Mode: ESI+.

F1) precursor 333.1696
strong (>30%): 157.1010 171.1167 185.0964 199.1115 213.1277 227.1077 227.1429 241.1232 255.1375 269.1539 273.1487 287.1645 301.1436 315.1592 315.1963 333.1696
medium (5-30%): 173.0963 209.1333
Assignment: Composition C19H25O5+; not identified further. tR 500 s.
Peak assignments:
  333.1696 = C19H25O5+ (precursor)
  315.1592 = C19H23O4+ loss of H2O
  301.1436 = C18H21O4+ loss of CH4O
  287.1645 = C18H23O3+ loss of CH2O2
  273.1487 = C17H21O3+ loss of C2H4O2
  269.1539 = C18H21O2+ loss of CH2O2 + H2O
  241.1232 = C16H17O2+ loss of C3H8O3
  227.1429 = C16H19O+ loss of C3H6O4
  227.1077 = C15H15O2+ loss of C4H10O3
  213.1277 = C15H17O+ loss of C4H8O4
  209.1333 = C16H17+ loss of C3H8O5
  199.1115 = C14H15O+ loss of C5H10O4
  185.0964 = C13H13O+ loss of C6H12O4
  171.1167 = C13H15+ loss of C6H10O5

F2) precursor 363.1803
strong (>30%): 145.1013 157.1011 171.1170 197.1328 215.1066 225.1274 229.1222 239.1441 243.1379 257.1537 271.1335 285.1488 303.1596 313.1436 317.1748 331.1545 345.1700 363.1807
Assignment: Composition C20H27O6+; not identified further. tR 503 s.
Peak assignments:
  363.1807 = C20H27O6+ (precursor)
  345.1700 = C20H25O5+ loss of H2O
  331.1545 = C19H23O5+ loss of CH4O
  317.1748 = C19H25O4+ loss of CH2O2
  313.1436 = C19H21O4+ loss of CH6O2
  303.1596 = C18H23O4+ loss of C2H4O2
  285.1488 = C18H21O3+ loss of C2H6O3
  271.1335 = C17H19O3+ loss of C3H8O3
  257.1537 = C17H21O2+ loss of C3H6O4
  243.1379 = C16H19O2+ loss of C4H8O4
  239.1441 = C17H19O+ loss of C3H8O5
  229.1222 = C15H17O2+ loss of C5H10O4
  225.1274 = C16H17O+ loss of C4H10O5
  215.1066 = C14H15O2+ loss of C6H12O4
  197.1328 = C15H17+ loss of C5H10O6
  171.1170 = C13H15+ loss of C7H12O6
  145.1013 = C11H13+

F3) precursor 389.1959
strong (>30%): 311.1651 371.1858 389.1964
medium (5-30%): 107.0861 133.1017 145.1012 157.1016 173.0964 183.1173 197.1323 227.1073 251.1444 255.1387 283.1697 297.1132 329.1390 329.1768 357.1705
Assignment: Composition C22H29O6+; not identified further. tR 503 s.
Peak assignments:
  389.1964 = C22H29O6+ (precursor)
  371.1858 = C22H27O5+ loss of H2O
  357.1705 = C21H25O5+ loss of CH4O
  329.1768 = C20H25O4+ loss of C2H4O2
  329.1390 = C19H21O5+ loss of C3H8O
  311.1651 = C20H23O3+ loss of C2H6O3
  283.1697 = C19H23O2+ loss of C3H6O4
  255.1387 = C17H19O2+ loss of C5H10O4
  251.1444 = C18H19O+ loss of C4H10O5
  227.1073 = C15H15O2+ loss of C7H14O4
  197.1323 = C15H17+ loss of C7H12O6
  183.1173 = C14H15+
  145.1012 = C11H13+
  133.1017 = C10H13+
  107.0861 = C8H11+

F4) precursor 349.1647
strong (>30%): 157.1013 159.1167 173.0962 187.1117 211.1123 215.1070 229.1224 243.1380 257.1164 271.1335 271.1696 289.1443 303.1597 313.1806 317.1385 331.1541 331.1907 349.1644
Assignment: Composition C19H25O6+; not identified further. tR 505 s.
Peak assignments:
  349.1644 = C19H25O6+ (precursor)
  331.1541 = C19H23O5+ loss of H2O
  317.1385 = C18H21O5+ loss of CH4O
  303.1597 = C18H23O4+ loss of CH2O2
  289.1443 = C17H21O4+ loss of C2H4O2
  271.1696 = C18H23O2+ loss of CH2O4
  271.1335 = C17H19O3+ loss of C2H6O3
  243.1380 = C16H19O2+ loss of C3H6O4
  229.1224 = C15H17O2+ loss of C4H8O4
  215.1070 = C14H15O2+ loss of C5H10O4
  211.1123 = C15H15O+ loss of C4H10O5
  187.1117 = C13H15O+ loss of C6H10O5
  159.1167 = C12H15+ loss of C7H10O6

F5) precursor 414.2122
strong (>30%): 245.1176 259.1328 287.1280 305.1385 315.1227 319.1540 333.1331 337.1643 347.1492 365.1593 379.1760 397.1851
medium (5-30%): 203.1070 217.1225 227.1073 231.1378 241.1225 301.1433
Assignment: Likely formula C20H28O8 ([M+NH4]+, ion C20H32NO8+). tR 505 s.
Peak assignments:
  379.1760 = C20H27O7+ loss of H2O + NH3
  365.1593 = C19H25O7+ loss of CH7NO
  347.1492 = C19H23O6+ loss of CH9NO2
  337.1643 = C18H25O6+ loss of C2H7NO2
  333.1331 = C18H21O6+ loss of C2H11NO2
  319.1540 = C18H23O5+ loss of C2H9NO3
  315.1227 = C18H19O5+ loss of C2H13NO3
  305.1385 = C17H21O5+ loss of C3H11NO3
  301.1433 = C18H21O4+ loss of C2H11NO4
  287.1280 = C17H19O4+ loss of C3H13NO4
  231.1378 = C15H19O2+ loss of C5H13NO6
  227.1073 = C15H15O2+ loss of C5H17NO6
  217.1225 = C14H17O2+ loss of C6H15NO6
  203.1070 = C13H15O2+

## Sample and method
Source given for the study: environmental samples
MS platform: Q Exactive
Study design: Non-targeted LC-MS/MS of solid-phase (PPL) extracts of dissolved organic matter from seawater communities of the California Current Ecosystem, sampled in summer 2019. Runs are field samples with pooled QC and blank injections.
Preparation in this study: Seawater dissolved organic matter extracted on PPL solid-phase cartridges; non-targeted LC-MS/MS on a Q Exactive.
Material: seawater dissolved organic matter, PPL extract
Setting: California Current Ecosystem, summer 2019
Extract: PPL solid-phase extraction
Data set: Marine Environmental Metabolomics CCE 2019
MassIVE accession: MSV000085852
